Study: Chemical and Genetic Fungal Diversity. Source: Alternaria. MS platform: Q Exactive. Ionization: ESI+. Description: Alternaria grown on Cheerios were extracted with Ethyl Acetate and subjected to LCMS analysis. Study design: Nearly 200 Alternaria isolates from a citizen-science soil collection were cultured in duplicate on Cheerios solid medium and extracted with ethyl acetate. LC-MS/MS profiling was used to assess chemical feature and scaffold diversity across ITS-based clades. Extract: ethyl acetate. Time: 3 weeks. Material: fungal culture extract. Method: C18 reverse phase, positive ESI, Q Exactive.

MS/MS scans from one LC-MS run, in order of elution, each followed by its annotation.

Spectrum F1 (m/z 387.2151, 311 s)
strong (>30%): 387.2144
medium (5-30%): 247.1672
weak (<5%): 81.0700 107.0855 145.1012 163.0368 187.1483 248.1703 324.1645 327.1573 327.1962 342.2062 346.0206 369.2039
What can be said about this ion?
Ion C21H32NaO5+, likely [M+Na]+ of C21H32O5; structure open.
Peak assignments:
  387.2144 C21H32NaO5+ (precursor)
  369.2039 C21H30NaO4+ loss of H2O
  327.1962 C21H27O3+ loss of H5NaO2
  327.1573 C18H24NaO4+ loss of C3H8O
  247.1672 C14H24NaO2+ loss of C7H8O3
  187.1483 C14H19+
  163.0368 C7H8NaO3+
  145.1012 C11H13+
  107.0855 C8H11+
  81.0700 C6H9+

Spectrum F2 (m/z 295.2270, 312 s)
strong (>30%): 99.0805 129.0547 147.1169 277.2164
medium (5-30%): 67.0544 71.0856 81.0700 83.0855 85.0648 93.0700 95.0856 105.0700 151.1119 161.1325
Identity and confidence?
Ion C18H31O3+, likely [M+H]+ of C18H30O3; structure open.
Peak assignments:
  277.2164 C18H29O2+ loss of H2O
  161.1325 C12H17+ loss of C6H14O3
  151.1119 C10H15O+ loss of C8H16O2
  147.1169 C11H15+ loss of C7H16O3
  129.0547 C6H9O3+ loss of C12H22
  105.0700 C8H9+ loss of C10H22O3
  99.0805 C6H11O+ loss of C12H20O2
  95.0856 C7H11+
  93.0700 C7H9+
  85.0648 C5H9O+
  83.0855 C6H11+
  81.0700 C6H9+
  71.0856 C5H11+
  67.0544 C5H7+

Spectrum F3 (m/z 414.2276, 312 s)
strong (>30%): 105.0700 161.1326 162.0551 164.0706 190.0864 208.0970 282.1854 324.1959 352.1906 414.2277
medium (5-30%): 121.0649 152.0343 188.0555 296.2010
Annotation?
Ion formula C24H32NO5+; adduct and structure open.
Peak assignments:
  414.2277 C24H32NO5+ (precursor)
  352.1906 C22H26NO3+ loss of C2H6O2
  324.1959 C21H26NO2+ loss of C3H6O3
  296.2010 C20H26NO+ loss of C4H6O4
  282.1854 C19H24NO+ loss of C5H8O4
  208.0970 C11H14NO3+
  190.0864 C11H12NO2+
  188.0555 C7H10NO5+
  164.0706 C9H10NO2+
  162.0551 C9H8NO2+
  161.1326 C12H17+
  152.0343 C7H6NO3+
  121.0649 C8H9O+
  105.0700 C8H9+

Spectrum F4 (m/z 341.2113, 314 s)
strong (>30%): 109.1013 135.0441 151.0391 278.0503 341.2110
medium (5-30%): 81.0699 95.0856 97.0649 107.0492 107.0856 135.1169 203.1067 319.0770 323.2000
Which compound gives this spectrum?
Ion formula C22H29O3+; adduct and structure open.
Peak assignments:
  341.2110 C22H29O3+ (precursor)
  323.2000 C22H27O2+ loss of H2O
  203.1067 C13H15O2+ loss of C9H14O
  151.0391 C8H7O3+ loss of C14H22
  135.1169 C10H15+
  135.0441 C8H7O2+
  109.1013 C8H13+
  107.0856 C8H11+
  107.0492 C7H7O+
  97.0649 C6H9O+
  95.0856 C7H11+
  81.0699 C6H9+

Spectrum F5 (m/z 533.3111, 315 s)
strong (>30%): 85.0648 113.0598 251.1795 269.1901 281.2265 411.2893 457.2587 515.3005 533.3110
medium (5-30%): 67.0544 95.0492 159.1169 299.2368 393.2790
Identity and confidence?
Ion formula C30H45O8+; adduct and structure open.
Peak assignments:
  533.3110 C30H45O8+ (precursor)
  515.3005 C30H43O7+ loss of H2O
  457.2587 C27H37O6+ loss of C3H8O2
  411.2893 C27H39O3+ loss of C3H6O5
  393.2790 C27H37O2+ loss of C3H8O6
  299.2368 C21H31O+
  281.2265 C21H29+
  269.1901 C19H25O+
  251.1795 C19H23+
  159.1169 C12H15+
  113.0598 C6H9O2+
  95.0492 C6H7O+
  85.0648 C5H9O+
  67.0544 C5H7+

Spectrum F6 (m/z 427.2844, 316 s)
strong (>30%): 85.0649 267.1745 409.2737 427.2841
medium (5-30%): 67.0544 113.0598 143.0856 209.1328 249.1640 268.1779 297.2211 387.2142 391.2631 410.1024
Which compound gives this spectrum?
Ion formula C27H39O4+; adduct and structure open. Likely class: Steroids and steroid derivatives.
Peak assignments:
  427.2841 C27H39O4+ (precursor)
  409.2737 C27H37O3+ loss of H2O
  391.2631 C27H35O2+ loss of 2 H2O
  297.2211 C21H29O+ loss of C6H10O3
  267.1745 C19H23O+ loss of C8H16O3
  249.1640 C19H21+ loss of C8H18O4
  209.1328 C16H17+
  143.0856 C11H11+
  113.0598 C6H9O2+
  85.0649 C5H9O+
  67.0544 C5H7+

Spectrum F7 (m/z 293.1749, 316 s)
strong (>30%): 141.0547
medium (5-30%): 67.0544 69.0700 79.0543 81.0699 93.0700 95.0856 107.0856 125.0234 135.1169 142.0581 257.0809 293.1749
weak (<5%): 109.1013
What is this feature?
Ion formula C17H25O4+; adduct and structure open.
Peak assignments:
  293.1749 C17H25O4+ (precursor)
  141.0547 C7H9O3+ loss of C10H16O
  135.1169 C10H15+ loss of C7H10O4
  125.0234 C6H5O3+ loss of C11H20O
  109.1013 C8H13+ loss of C9H12O4
  107.0856 C8H11+ loss of C9H14O4
  95.0856 C7H11+ loss of C10H14O4
  93.0700 C7H9+
  81.0699 C6H9+
  79.0543 C6H7+
  69.0700 C5H9+
  67.0544 C5H7+

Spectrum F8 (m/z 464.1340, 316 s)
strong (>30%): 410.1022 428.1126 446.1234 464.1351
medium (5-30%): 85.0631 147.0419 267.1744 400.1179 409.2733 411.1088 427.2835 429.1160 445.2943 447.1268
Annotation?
Ion C25H22NO8+, likely [M+H]+ of C25H21NO8; structure open.
Peak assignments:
  464.1351 C25H22NO8+ (precursor)
  446.1234 C25H20NO7+ loss of H2O
  428.1126 C25H18NO6+ loss of 2 H2O
  411.1088 C22H19O8+ loss of C3H3N
  410.1022 C25H16NO5+ loss of 3 H2O
  400.1179 C24H18NO5+ loss of CH2O2 + H2O

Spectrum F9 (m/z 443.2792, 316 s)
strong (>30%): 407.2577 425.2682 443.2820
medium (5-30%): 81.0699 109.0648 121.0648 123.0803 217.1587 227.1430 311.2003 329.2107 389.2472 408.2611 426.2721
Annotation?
Ion formula C27H39O5+; adduct and structure open.
Peak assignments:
  443.2820 C27H39O5+ (precursor)
  425.2682 C27H37O4+ loss of H2O
  407.2577 C27H35O3+ loss of 2 H2O
  389.2472 C27H33O2+ loss of 3 H2O
  329.2107 C21H29O3+ loss of C6H10O2
  311.2003 C21H27O2+ loss of C6H12O3
  227.1430 C16H19O+
  217.1587 C15H21O+
  123.0803 C8H11O+
  121.0648 C8H9O+
  109.0648 C7H9O+
  81.0699 C6H9+

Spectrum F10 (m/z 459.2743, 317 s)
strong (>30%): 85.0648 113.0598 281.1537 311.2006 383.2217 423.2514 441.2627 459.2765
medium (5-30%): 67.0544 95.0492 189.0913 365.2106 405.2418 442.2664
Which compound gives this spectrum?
Ion formula C27H39O6+; adduct and structure open.
Peak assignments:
  459.2765 C27H39O6+ (precursor)
  441.2627 C27H37O5+ loss of H2O
  405.2418 C27H33O3+ loss of 3 H2O
  383.2217 C24H31O4+ loss of C3H8O2
  365.2106 C24H29O3+ loss of C3H10O3
  311.2006 C21H27O2+ loss of C6H12O4
  281.1537 C19H21O2+ loss of C8H18O4
  189.0913 C12H13O2+
  113.0598 C6H9O2+
  95.0492 C6H7O+
  85.0648 C5H9O+
  67.0544 C5H7+

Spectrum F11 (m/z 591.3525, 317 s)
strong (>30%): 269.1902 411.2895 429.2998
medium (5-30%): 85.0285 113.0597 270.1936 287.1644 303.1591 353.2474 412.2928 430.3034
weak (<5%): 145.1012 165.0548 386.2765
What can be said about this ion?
Ion C33H51O9+, likely [M+H]+ of C33H50O9; structure open. Likely class: Steroids and steroid derivatives.
Peak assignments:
  429.2998 C27H41O4+ loss of C6H10O5
  411.2895 C27H39O3+ loss of C6H12O6
  353.2474 C24H33O2+
  303.1591 C18H23O4+
  287.1644 C18H23O3+
  269.1902 C19H25O+
  165.0548 C9H9O3+
  145.1012 C11H13+
  113.0597 C6H9O2+
  85.0285 C4H5O2+

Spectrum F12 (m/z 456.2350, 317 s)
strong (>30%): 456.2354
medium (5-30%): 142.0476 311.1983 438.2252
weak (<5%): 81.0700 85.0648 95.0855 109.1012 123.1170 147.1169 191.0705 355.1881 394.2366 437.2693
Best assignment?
Ion C24H35NNaO6+, likely [M+Na]+ of C24H35NO6; structure open.
Peak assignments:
  456.2354 C24H35NNaO6+ (precursor)
  438.2252 C24H33NNaO5+ loss of H2O
  394.2366 C23H33NNaO3+ loss of CH2O3
  355.1881 C20H28NaO4+ loss of C4H7NO2
  311.1983 C19H28NaO2+ loss of C5H7NO4
  191.0705 C11H11O3+
  147.1169 C11H15+
  142.0476 C4H9NNaO3+
  123.1170 C9H15+
  109.1012 C8H13+
  95.0855 C7H11+
  85.0648 C5H9O+
  81.0700 C6H9+

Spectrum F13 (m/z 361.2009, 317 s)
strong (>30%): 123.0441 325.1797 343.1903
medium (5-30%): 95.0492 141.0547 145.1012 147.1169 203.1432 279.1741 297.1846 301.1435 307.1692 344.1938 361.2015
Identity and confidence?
Ion formula C21H29O5+; adduct and structure open. Likely class: Prenol lipids.
Peak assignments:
  361.2015 C21H29O5+ (precursor)
  343.1903 C21H27O4+ loss of H2O
  325.1797 C21H25O3+ loss of 2 H2O
  307.1692 C21H23O2+ loss of 3 H2O
  301.1435 C18H21O4+ loss of C3H8O
  297.1846 C20H25O2+ loss of CH2O2 + H2O
  279.1741 C20H23O+ loss of CH6O4
  203.1432 C14H19O+ loss of C7H10O4
  147.1169 C11H15+
  145.1012 C11H13+
  141.0547 C7H9O3+
  123.0441 C7H7O2+
  95.0492 C6H7O+

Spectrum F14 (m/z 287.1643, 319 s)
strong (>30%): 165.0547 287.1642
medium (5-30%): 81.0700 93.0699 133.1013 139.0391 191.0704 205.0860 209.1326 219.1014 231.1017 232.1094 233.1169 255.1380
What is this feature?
Ion formula C18H23O3+; adduct and structure open.
Peak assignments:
  287.1642 C18H23O3+ (precursor)
  255.1380 C17H19O2+ loss of CH4O
  233.1169 C14H17O3+ loss of C4H6
  232.1094 C14H16O3+•
  231.1017 C14H15O3+ loss of C4H8
  219.1014 C13H15O3+ loss of C5H8
  209.1326 C16H17+ loss of C2H6O3
  205.0860 C12H13O3+ loss of C6H10
  191.0704 C11H11O3+ loss of C7H12
  165.0547 C9H9O3+ loss of C9H14
  139.0391 C7H7O3+ loss of C11H16
  133.1013 C10H13+ loss of C8H10O3
  93.0699 C7H9+ loss of C11H14O3
  81.0700 C6H9+

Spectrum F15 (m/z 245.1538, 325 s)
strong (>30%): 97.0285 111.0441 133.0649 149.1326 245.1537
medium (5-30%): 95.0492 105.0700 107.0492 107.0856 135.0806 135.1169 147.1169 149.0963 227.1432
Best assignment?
Ion formula C16H21O2+; adduct and structure open.
Peak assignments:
  245.1537 C16H21O2+ (precursor)
  227.1432 C16H19O+ loss of H2O
  149.1326 C11H17+ loss of C5H4O2
  149.0963 C10H13O+ loss of C6H8O
  147.1169 C11H15+ loss of C5H6O2
  135.1169 C10H15+ loss of C6H6O2
  135.0806 C9H11O+ loss of C7H10O
  133.0649 C9H9O+ loss of C7H12O
  111.0441 C6H7O2+ loss of C10H14
  107.0856 C8H11+ loss of C8H10O2
  107.0492 C7H7O+ loss of C9H14O
  105.0700 C8H9+ loss of C8H12O2
  97.0285 C5H5O2+ loss of C11H16
  95.0492 C6H7O+ loss of C10H14O

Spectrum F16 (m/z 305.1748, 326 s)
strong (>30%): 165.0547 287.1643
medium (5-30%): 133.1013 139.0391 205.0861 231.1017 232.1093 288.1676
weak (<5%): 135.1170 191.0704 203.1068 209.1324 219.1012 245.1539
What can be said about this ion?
Ion formula C18H25O4+; adduct and structure open.
Peak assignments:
  287.1643 C18H23O3+ loss of H2O
  245.1539 C16H21O2+ loss of C2H4O2
  231.1017 C14H15O3+ loss of C4H10O
  205.0861 C12H13O3+ loss of C6H12O
  203.1068 C13H15O2+ loss of C5H10O2
  165.0547 C9H9O3+ loss of C9H16O
  139.0391 C7H7O3+ loss of C11H18O
  133.1013 C10H13+ loss of C8H12O4

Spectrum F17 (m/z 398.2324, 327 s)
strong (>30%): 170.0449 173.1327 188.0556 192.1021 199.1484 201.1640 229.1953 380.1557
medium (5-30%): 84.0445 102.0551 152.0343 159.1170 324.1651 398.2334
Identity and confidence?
Ion C24H32NO4+, likely [M+H]+ of C24H31NO4; structure open.
Peak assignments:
  398.2334 C24H32NO4+ (precursor)
  229.1953 C17H25+ loss of C7H7NO4
  201.1640 C15H21+ loss of C9H11NO4
  199.1484 C15H19+ loss of C9H13NO4
  192.1021 C11H14NO2+
  173.1327 C13H17+
  170.0449 C7H8NO4+
  159.1170 C12H15+
  152.0343 C7H6NO3+
  102.0551 C4H8NO2+
  84.0445 C4H6NO+

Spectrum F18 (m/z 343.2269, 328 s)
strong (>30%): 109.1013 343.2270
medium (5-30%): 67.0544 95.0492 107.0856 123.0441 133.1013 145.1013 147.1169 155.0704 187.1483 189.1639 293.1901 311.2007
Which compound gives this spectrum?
Ion formula C22H31O3+; adduct and structure open. Likely class: Prenol lipids.
Peak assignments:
  343.2270 C22H31O3+ (precursor)
  311.2007 C21H27O2+ loss of CH4O
  293.1901 C21H25O+ loss of CH6O2
  189.1639 C14H21+ loss of C8H10O3
  187.1483 C14H19+ loss of C8H12O3
  155.0704 C8H11O3+ loss of C14H20
  147.1169 C11H15+ loss of C11H16O3
  145.1013 C11H13+ loss of C11H18O3
  133.1013 C10H13+
  123.0441 C7H7O2+
  109.1013 C8H13+
  107.0856 C8H11+
  95.0492 C6H7O+
  67.0544 C5H7+

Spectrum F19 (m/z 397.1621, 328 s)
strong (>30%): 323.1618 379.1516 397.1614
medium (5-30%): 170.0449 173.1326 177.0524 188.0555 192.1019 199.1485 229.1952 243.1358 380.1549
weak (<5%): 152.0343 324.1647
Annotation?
Ion C21H26NaO6+, likely [M+Na]+ of C21H26O6; structure open.
Peak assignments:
  397.1614 C21H26NaO6+ (precursor)
  379.1516 C21H24NaO5+ loss of H2O
  323.1618 C19H24NaO3+ loss of C2H2O3
  243.1358 C14H20NaO2+ loss of C7H6O4
  229.1952 C17H25+ loss of C4HNaO6
  199.1485 C15H19+ loss of C6H7NaO6
  177.0524 C8H10NaO3+
  173.1326 C13H17+

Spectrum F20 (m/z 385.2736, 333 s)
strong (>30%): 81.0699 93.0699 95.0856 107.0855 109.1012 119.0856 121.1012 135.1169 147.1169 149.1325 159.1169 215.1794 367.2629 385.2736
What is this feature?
Ion formula C25H37O3+; adduct and structure open.
Peak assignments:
  385.2736 C25H37O3+ (precursor)
  367.2629 C25H35O2+ loss of H2O
  215.1794 C16H23+ loss of C9H14O3
  159.1169 C12H15+
  149.1325 C11H17+
  147.1169 C11H15+
  135.1169 C10H15+
  121.1012 C9H13+
  119.0856 C9H11+
  109.1012 C8H13+
  107.0855 C8H11+
  95.0856 C7H11+
  93.0699 C7H9+
  81.0699 C6H9+

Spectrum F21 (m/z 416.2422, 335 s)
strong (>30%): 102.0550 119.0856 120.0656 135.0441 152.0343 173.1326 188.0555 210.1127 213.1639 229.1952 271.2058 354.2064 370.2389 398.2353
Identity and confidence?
Ion formula C24H34NO5+; adduct and structure open.
Peak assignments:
  370.2389 C23H32NO3+ loss of CH2O2
  354.2064 C22H28NO3+ loss of C2H6O2
  271.2058 C19H27O+ loss of C5H7NO4
  229.1952 C17H25+ loss of C7H9NO5
  213.1639 C16H21+
  210.1127 C11H16NO3+
  188.0555 C7H10NO5+
  173.1326 C13H17+
  152.0343 C7H6NO3+
  135.0441 C8H7O2+
  120.0656 C4H10NO3+
  119.0856 C9H11+
  102.0550 C4H8NO2+

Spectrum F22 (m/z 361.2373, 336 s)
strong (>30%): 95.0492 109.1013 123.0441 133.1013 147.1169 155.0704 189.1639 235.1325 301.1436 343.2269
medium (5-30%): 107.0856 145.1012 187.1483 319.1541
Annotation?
Ion formula C22H33O4+; adduct and structure open. Likely class: Prenol lipids.
Peak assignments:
  343.2269 C22H31O3+ loss of H2O
  235.1325 C14H19O3+ loss of C8H14O
  189.1639 C14H21+ loss of C8H12O4
  187.1483 C14H19+ loss of C8H14O4
  155.0704 C8H11O3+
  147.1169 C11H15+
  145.1012 C11H13+
  133.1013 C10H13+
  123.0441 C7H7O2+
  109.1013 C8H13+
  107.0856 C8H11+
  95.0492 C6H7O+

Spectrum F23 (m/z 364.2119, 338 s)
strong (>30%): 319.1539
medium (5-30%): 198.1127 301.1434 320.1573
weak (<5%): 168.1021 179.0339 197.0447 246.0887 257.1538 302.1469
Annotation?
Ion formula C20H30NO5+; adduct and structure open.
Peak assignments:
  319.1539 C18H23O5+ loss of C2H7N
  301.1434 C18H21O4+ loss of C2H9NO
  257.1538 C17H21O2+ loss of C3H9NO3
  198.1127 C10H16NO3+ loss of C10H14O2
  168.1021 C9H14NO2+ loss of C11H16O3

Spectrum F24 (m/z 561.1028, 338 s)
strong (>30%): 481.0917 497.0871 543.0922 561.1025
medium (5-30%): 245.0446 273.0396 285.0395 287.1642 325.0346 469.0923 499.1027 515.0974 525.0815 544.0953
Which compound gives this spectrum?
Ion formula C29H21O12+; adduct and structure open.
Peak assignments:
  561.1025 C29H21O12+ (precursor)
  543.0922 C29H19O11+ loss of H2O
  525.0815 C29H17O10+ loss of 2 H2O
  515.0974 C28H19O10+ loss of CH2O2
  499.1027 C28H19O9+ loss of CH2O3
  497.0871 C28H17O9+ loss of CH2O2 + H2O
  481.0917 C28H17O8+ loss of CH4O4
  469.0923 C27H17O8+ loss of C2H4O4
  325.0346 C17H9O7+
  285.0395 C15H9O6+
  273.0396 C14H9O6+
  245.0446 C13H9O5+

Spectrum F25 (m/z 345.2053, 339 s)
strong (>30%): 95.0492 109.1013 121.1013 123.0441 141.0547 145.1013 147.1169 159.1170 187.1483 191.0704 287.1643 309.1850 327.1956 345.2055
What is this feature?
Ion formula C21H29O4+; adduct and structure open.
Peak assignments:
  345.2055 C21H29O4+ (precursor)
  327.1956 C21H27O3+ loss of H2O
  309.1850 C21H25O2+ loss of 2 H2O
  287.1643 C18H23O3+ loss of C3H6O
  191.0704 C11H11O3+ loss of C10H18O
  187.1483 C14H19+ loss of C7H10O4
  159.1170 C12H15+ loss of C9H14O4
  147.1169 C11H15+ loss of C10H14O4
  145.1013 C11H13+
  141.0547 C7H9O3+
  123.0441 C7H7O2+
  121.1013 C9H13+
  109.1013 C8H13+
  95.0492 C6H7O+

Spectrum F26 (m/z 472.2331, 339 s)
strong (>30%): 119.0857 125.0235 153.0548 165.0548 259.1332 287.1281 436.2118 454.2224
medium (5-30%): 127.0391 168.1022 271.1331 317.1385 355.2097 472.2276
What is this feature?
Ion formula C26H34NO7+; adduct and structure open.
Peak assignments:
  454.2224 C26H32NO6+ loss of H2O
  436.2118 C26H30NO5+ loss of 2 H2O
  317.1385 C18H21O5+ loss of C8H13NO2
  287.1281 C17H19O4+ loss of C9H15NO3
  271.1331 C17H19O3+
  259.1332 C16H19O3+
  168.1022 C9H14NO2+
  165.0548 C9H9O3+
  153.0548 C8H9O3+
  127.0391 C6H7O3+
  125.0235 C6H5O3+
  119.0857 C9H11+

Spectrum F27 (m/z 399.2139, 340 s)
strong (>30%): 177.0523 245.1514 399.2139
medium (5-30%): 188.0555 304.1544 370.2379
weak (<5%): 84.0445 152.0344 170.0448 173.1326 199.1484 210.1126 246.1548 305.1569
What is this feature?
Ion C22H32NaO5+, likely [M+Na]+ of C22H32O5; structure open.
Peak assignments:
  399.2139 C22H32NaO5+ (precursor)
  245.1514 C14H22NaO2+ loss of C8H10O3
  199.1484 C15H19+
  177.0523 C8H10NaO3+
  173.1326 C13H17+

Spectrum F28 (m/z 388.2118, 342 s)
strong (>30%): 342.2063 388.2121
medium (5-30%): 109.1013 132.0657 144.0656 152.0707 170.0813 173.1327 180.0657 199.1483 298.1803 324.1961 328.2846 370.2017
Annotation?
Ion formula C22H30NO5+; adduct and structure open.
Peak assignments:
  388.2121 C22H30NO5+ (precursor)
  370.2017 C22H28NO4+ loss of H2O
  342.2063 C21H28NO3+ loss of CH2O2
  324.1961 C21H26NO2+ loss of CH2O2 + H2O
  298.1803 C19H24NO2+ loss of C3H6O3
  199.1483 C15H19+ loss of C7H11NO5
  180.0657 C9H10NO3+
  173.1327 C13H17+
  170.0813 C8H12NO3+
  152.0707 C8H10NO2+
  144.0656 C6H10NO3+
  132.0657 C5H10NO3+
  109.1013 C8H13+

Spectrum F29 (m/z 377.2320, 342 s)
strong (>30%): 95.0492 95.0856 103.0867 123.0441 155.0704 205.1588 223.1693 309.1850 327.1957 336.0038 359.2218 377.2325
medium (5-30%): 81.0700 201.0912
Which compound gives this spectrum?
Ion formula C22H33O5+; adduct and structure open. Likely class: Prenol lipids.
Peak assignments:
  377.2325 C22H33O5+ (precursor)
  359.2218 C22H31O4+ loss of H2O
  327.1957 C21H27O3+ loss of CH6O2
  309.1850 C21H25O2+ loss of CH8O3
  223.1693 C14H23O2+ loss of C8H10O3
  205.1588 C14H21O+ loss of C8H12O4
  201.0912 C13H13O2+ loss of C9H20O3
  155.0704 C8H11O3+
  123.0441 C7H7O2+
  95.0856 C7H11+
  95.0492 C6H7O+
  81.0700 C6H9+

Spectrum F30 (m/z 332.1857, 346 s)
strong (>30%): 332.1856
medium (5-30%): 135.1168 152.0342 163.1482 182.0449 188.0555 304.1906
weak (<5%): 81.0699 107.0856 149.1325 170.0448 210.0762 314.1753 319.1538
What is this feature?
Ion formula C19H26NO4+; adduct and structure open.
Peak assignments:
  332.1856 C19H26NO4+ (precursor)
  314.1753 C19H24NO3+ loss of H2O
  304.1906 C18H26NO3+ loss of CO
  210.0762 C10H12NO4+ loss of C9H14
  182.0449 C8H8NO4+ loss of C11H18
  170.0448 C7H8NO4+ loss of C12H18
  163.1482 C12H19+ loss of C7H7NO4
  152.0342 C7H6NO3+ loss of C12H20O
  149.1325 C11H17+ loss of C8H9NO4
  135.1168 C10H15+ loss of C9H11NO4
  107.0856 C8H11+
  81.0699 C6H9+

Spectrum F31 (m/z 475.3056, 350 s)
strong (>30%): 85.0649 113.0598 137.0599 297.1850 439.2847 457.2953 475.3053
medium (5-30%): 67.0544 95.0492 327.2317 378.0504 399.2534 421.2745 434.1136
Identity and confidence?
Ion formula C28H43O6+; adduct and structure open.
Peak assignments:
  475.3053 C28H43O6+ (precursor)
  457.2953 C28H41O5+ loss of H2O
  439.2847 C28H39O4+ loss of 2 H2O
  421.2745 C28H37O3+ loss of 3 H2O
  399.2534 C25H35O4+ loss of C3H8O2
  327.2317 C22H31O2+ loss of C6H12O4
  297.1850 C20H25O2+ loss of C8H18O4
  137.0599 C8H9O2+
  113.0598 C6H9O2+
  95.0492 C6H7O+
  85.0649 C5H9O+
  67.0544 C5H7+

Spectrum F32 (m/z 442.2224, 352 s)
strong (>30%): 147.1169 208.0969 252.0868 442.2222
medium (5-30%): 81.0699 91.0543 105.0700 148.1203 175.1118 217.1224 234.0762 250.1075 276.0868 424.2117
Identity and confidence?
Ion formula C25H32NO6+; adduct and structure open.
Peak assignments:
  442.2222 C25H32NO6+ (precursor)
  424.2117 C25H30NO5+ loss of H2O
  276.0868 C14H14NO5+ loss of C11H18O
  252.0868 C12H14NO5+ loss of C13H18O
  250.1075 C13H16NO4+ loss of C12H16O2
  234.0762 C12H12NO4+
  217.1224 C14H17O2+
  208.0969 C11H14NO3+
  175.1118 C12H15O+
  147.1169 C11H15+
  105.0700 C8H9+
  91.0543 C7H7+
  81.0699 C6H9+

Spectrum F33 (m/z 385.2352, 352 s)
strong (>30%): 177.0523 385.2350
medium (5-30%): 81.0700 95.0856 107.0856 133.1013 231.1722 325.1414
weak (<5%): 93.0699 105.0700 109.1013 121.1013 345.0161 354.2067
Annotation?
Ion C22H34NaO4+, likely [M+Na]+ of C22H34O4; structure open. Likely class: Prenol lipids.
Peak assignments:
  385.2350 C22H34NaO4+ (precursor)
  231.1722 C14H24NaO+ loss of C8H10O3
  177.0523 C8H10NaO3+
  133.1013 C10H13+
  121.1013 C9H13+
  109.1013 C8H13+
  107.0856 C8H11+
  105.0700 C8H9+
  95.0856 C7H11+
  93.0699 C7H9+
  81.0700 C6H9+
